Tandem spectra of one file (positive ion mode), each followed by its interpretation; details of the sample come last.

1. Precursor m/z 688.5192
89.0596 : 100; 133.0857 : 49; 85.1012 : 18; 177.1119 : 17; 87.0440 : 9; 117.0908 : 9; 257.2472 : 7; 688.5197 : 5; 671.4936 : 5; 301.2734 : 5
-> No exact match. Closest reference: Polidocanol, CCCCCCCCCCCCOCCOCCOCCOCCOCCOCCOCCOCCOCCO ([M+NH4]+ 600.4681), shifted by +88.0524 (+C4H8O2). That gives C34H70O12 ([M+NH4]+). The link is tentative. Retention time: 5.6 min.
Peak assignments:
m/z 688.5197 C34H74NO12+ precursor
m/z 671.4936 C34H71O12+ loss of NH3
m/z 301.2734 C18H37O3+
m/z 257.2472 C16H33O2+
m/z 177.1119 C8H17O4+
m/z 133.0857 C6H13O3+
m/z 117.0908 C6H13O2+
m/z 89.0596 C4H9O2+
m/z 87.0440 C4H7O2+
m/z 85.1012 C6H13+

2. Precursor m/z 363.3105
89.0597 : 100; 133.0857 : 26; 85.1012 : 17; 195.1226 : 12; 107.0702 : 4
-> Composition C20H43O5+; not identified further. Confidence 1.00. Retention time: 5.7 min.
Peak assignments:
m/z 195.1226 C8H19O5+ loss of C12H24
m/z 107.0702 C4H11O3+
m/z 85.1012 C6H13+

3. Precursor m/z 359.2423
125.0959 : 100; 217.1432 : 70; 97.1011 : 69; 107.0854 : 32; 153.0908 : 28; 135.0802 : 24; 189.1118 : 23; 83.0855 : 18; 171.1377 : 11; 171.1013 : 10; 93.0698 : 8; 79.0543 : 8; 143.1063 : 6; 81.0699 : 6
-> Likely formula C19H34O6 ([M+H]+, ion C19H35O6+). Confidence 0.97. Retention time: 5.7 min.
Ranked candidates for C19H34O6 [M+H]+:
15% CCOC(=O)CCCCCCCC(=O)OCCCCCCCC(=O)O (in silico)
4% CCOC(=O)CCCCCCCOC(=O)CCCCCCCC(=O)O (in silico)
81% not listed
Peak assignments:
m/z 217.1432 C11H21O4+ loss of C8H14O2
m/z 189.1118 C9H17O4+ loss of C10H18O2
m/z 171.1377 C10H19O2+ loss of C9H16O4
m/z 171.1013 C9H15O3+ loss of C10H20O3
m/z 153.0908 C9H13O2+
m/z 143.1063 C8H15O2+
m/z 135.0802 C9H11O+
m/z 125.0959 C8H13O+
m/z 107.0854 C8H11+
m/z 97.1011 C7H13+
m/z 93.0698 C7H9+
m/z 83.0855 C6H11+
m/z 81.0699 C6H9+
m/z 79.0543 C6H7+

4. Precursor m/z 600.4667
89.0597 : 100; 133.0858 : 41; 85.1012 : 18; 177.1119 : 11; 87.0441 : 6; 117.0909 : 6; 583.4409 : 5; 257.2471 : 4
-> Composition C30H66NO10+; not identified further. Class: Organooxygen compounds. Confidence 1.00. Retention time: 5.5 min.
Peak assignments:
m/z 583.4409 C30H63O10+ loss of NH3
m/z 257.2471 C16H33O2+
m/z 177.1119 C8H17O4+
m/z 133.0858 C6H13O3+
m/z 117.0909 C6H13O2+
m/z 89.0597 C4H9O2+
m/z 87.0441 C4H7O2+
m/z 85.1012 C6H13+

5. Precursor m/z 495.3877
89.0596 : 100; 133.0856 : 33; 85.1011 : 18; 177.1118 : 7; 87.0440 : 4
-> Level 3: related to the [M+H]+ ion of Laureth-5, CCCCCCCCCCCCOCCOCCOCCOCCOCCO, with +C4H8O2 (+88.0524 Da). Formula C26H54O8, [M+H]+. The formula is firmer than the structure. Retention time: 5.4 min.
Peak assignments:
m/z 177.1118 C8H17O4+
m/z 133.0856 C6H13O3+
m/z 89.0596 C4H9O2+
m/z 87.0440 C4H7O2+
m/z 85.1011 C6H13+

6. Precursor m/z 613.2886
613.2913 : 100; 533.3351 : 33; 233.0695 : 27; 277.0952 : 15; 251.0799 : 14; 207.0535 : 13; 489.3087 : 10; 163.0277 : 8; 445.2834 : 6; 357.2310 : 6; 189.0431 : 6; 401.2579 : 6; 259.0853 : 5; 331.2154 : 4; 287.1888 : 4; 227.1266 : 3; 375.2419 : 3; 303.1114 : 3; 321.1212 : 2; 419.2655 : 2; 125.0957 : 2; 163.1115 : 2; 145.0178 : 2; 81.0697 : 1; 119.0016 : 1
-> Unassigned. Retention time: 5.5 min.

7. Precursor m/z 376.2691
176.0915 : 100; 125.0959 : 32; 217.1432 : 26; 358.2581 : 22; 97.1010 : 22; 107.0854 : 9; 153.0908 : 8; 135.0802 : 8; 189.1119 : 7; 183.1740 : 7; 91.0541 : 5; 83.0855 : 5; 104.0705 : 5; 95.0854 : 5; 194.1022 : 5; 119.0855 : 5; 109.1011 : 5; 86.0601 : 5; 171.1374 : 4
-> Composition C19H38NO6+; not identified further. Confidence 0.99. Retention time: 5.7 min.
Peak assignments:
m/z 358.2581 C19H36NO5+ loss of H2O
m/z 217.1432 C11H21O4+ loss of C8H17NO2
m/z 194.1022 C7H16NO5+ loss of C12H22O
m/z 189.1119 C9H17O4+ loss of C10H21NO2
m/z 183.1740 C12H23O+ loss of C7H15NO5
m/z 176.0915 C7H14NO4+
m/z 171.1374 C10H19O2+
m/z 153.0908 C9H13O2+
m/z 135.0802 C9H11O+
m/z 125.0959 C8H13O+
m/z 119.0855 C9H11+
m/z 109.1011 C8H13+
m/z 107.0854 C8H11+
m/z 104.0705 C4H10NO2+
m/z 97.1010 C7H13+
m/z 95.0854 C7H11+
m/z 91.0541 C7H7+
m/z 86.0601 C4H8NO+
m/z 83.0855 C6H11+

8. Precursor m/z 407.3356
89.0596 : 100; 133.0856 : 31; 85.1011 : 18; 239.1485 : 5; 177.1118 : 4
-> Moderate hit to Laureth-5, CCCCCCCCCCCCOCCOCCOCCOCCOCCO; C22H46O6 as [M+H]+. The formula is firmer than the structure. Chain isomers are possible. Retention time: 5.4 min.
Peak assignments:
m/z 239.1485 C10H23O6+ loss of C12H24
m/z 85.1011 C6H13+

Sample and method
Study organism: Homo sapiens
Acquired on: Q Exactive
This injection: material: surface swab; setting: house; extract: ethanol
Project: Homechem LCMS data
Repository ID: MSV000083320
